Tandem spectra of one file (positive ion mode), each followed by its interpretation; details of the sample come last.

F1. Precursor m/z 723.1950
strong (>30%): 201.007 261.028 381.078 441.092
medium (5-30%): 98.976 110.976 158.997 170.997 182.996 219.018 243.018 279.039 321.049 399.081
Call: Unassigned. CE 27.5.

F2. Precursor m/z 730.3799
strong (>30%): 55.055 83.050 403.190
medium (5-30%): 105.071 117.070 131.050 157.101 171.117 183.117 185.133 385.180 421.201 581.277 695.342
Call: Ion C39H56NO12+, likely [M+NH4]+ of C39H52O12; structure open. Confidence 0.98. CE 27.5.
Peaks: m/z 55.055 C4H7+; m/z 83.050 C5H7O+; m/z 105.071 C8H9+; m/z 117.070 C9H9+; m/z 131.050 C9H7O+; m/z 157.101 C12H13+; m/z 171.117 C13H15+; m/z 183.117 C14H15+; m/z 185.133 C14H17+; m/z 385.180 C26H25O3+; m/z 421.201 C26H29O5+; m/z 581.277 C33H41O9+

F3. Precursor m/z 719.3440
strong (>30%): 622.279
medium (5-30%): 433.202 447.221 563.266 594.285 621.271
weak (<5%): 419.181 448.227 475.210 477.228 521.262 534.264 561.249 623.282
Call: Not annotated. CE 27.5.

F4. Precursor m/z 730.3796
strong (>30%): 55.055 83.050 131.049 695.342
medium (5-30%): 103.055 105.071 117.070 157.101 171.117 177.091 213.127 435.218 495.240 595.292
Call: Ion C39H56NO12+, likely [M+NH4]+ of C39H52O12; structure open. Confidence 0.98. CE 27.5.
Peaks: m/z 55.055 C4H7+; m/z 83.050 C5H7O+; m/z 103.055 C8H7+; m/z 105.071 C8H9+; m/z 117.070 C9H9+; m/z 131.049 C9H7O+; m/z 157.101 C12H13+; m/z 171.117 C13H15+; m/z 177.091 C11H13O2+; m/z 213.127 C15H17O+; m/z 435.218 C27H31O5+; m/z 495.240 C29H35O7+; m/z 595.292 C34H43O9+; m/z 695.342 C39H51O11+ (loss of H2O + NH3)

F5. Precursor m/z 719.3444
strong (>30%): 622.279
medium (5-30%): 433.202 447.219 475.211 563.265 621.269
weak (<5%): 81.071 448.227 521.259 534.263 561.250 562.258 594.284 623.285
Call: Unassigned. CE 27.5.

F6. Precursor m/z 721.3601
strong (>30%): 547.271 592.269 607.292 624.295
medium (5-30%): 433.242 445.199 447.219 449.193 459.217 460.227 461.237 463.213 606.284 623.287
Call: No confident match or formula. CE 27.5.

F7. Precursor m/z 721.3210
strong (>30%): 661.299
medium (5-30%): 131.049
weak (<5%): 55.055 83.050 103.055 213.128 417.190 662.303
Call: No confident match or formula. CE 27.5.

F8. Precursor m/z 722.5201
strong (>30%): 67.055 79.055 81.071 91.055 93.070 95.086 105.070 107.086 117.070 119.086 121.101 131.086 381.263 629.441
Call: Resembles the [M+NH4]+ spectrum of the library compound (CC(=CCCC(C)C1CC(O)C2(C)C3CCC4C(C)(C)C(OC5OCC(O)C(O)C5O)CCC45CC35CC(O)C12C)C(=O)O, m/z 638.4263); the precursor differs by +C6H12. (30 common, 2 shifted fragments) Formula C41H68O9, [M+NH4]+. The formula is firmer than the structure. CE 27.5.
Peaks: m/z 67.055 C5H7+; m/z 79.055 C6H7+; m/z 81.071 C6H9+; m/z 91.055 C7H7+; m/z 93.070 C7H9+; m/z 95.086 C7H11+; m/z 105.070 C8H9+; m/z 107.086 C8H11+; m/z 117.070 C9H9+; m/z 119.086 C9H11+; m/z 121.101 C9H13+; m/z 131.086 C10H11+

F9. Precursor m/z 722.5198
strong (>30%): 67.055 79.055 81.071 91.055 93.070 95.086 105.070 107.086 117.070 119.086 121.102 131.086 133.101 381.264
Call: Level 3: related to the [M+NH4]+ ion of a known compound, CC(=CCCC(C)C1CC(O)C2(C)C3CCC4C(C)(C)C(OC5OCC(O)C(O)C5O)CCC45CC35CC(O)C12C)C(=O)O, with +C6H12 (+84.0939 Da). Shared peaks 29, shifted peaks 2. That gives C41H68O9 ([M+NH4]+). Treat the relationship as a lead only. CE 27.5.
Peaks: m/z 67.055 C5H7+; m/z 79.055 C6H7+; m/z 81.071 C6H9+; m/z 91.055 C7H7+; m/z 93.070 C7H9+; m/z 95.086 C7H11+; m/z 105.070 C8H9+; m/z 107.086 C8H11+; m/z 117.070 C9H9+; m/z 119.086 C9H11+; m/z 121.102 C9H13+; m/z 131.086 C10H11+; m/z 133.101 C10H13+

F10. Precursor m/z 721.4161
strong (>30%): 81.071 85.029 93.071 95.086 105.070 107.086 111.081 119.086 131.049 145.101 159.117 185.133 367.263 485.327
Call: Composition C39H61O12+; not identified further. Confidence 0.91. CE 27.5.
Peaks: m/z 81.071 C6H9+; m/z 85.029 C4H5O2+; m/z 93.071 C7H9+; m/z 95.086 C7H11+; m/z 105.070 C8H9+; m/z 107.086 C8H11+; m/z 111.081 C7H11O+; m/z 119.086 C9H11+; m/z 131.049 C9H7O+; m/z 145.101 C11H13+; m/z 159.117 C12H15+; m/z 185.133 C14H17+; m/z 367.263 C25H35O2+; m/z 485.327 C30H45O5+

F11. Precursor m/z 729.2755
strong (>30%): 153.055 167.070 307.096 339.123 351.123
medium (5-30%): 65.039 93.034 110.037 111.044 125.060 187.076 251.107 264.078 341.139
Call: Composition C37H45O15+; not identified further. Confidence 0.92. CE 27.5.
Peaks: m/z 65.039 C5H5+; m/z 93.034 C6H5O+; m/z 110.037 C6H6O2+•; m/z 111.044 C6H7O2+; m/z 125.060 C7H9O2+; m/z 153.055 C8H9O3+; m/z 167.070 C9H11O3+; m/z 187.076 C12H11O2+; m/z 251.107 C17H15O2+; m/z 264.078 C17H12O3+•; m/z 307.096 C19H15O4+; m/z 339.123 C20H19O5+; m/z 341.139 C20H21O5+; m/z 351.123 C21H19O5+

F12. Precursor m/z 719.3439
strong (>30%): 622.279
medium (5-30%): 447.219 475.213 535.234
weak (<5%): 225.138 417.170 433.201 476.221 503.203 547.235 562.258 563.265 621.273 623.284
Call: Unknown. CE 27.5.

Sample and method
Study organism: Melia azedarach
MS platform: Q Exactive
Study: Reference metabolome of Melia azedarach, several tissues, redundant spectra removed
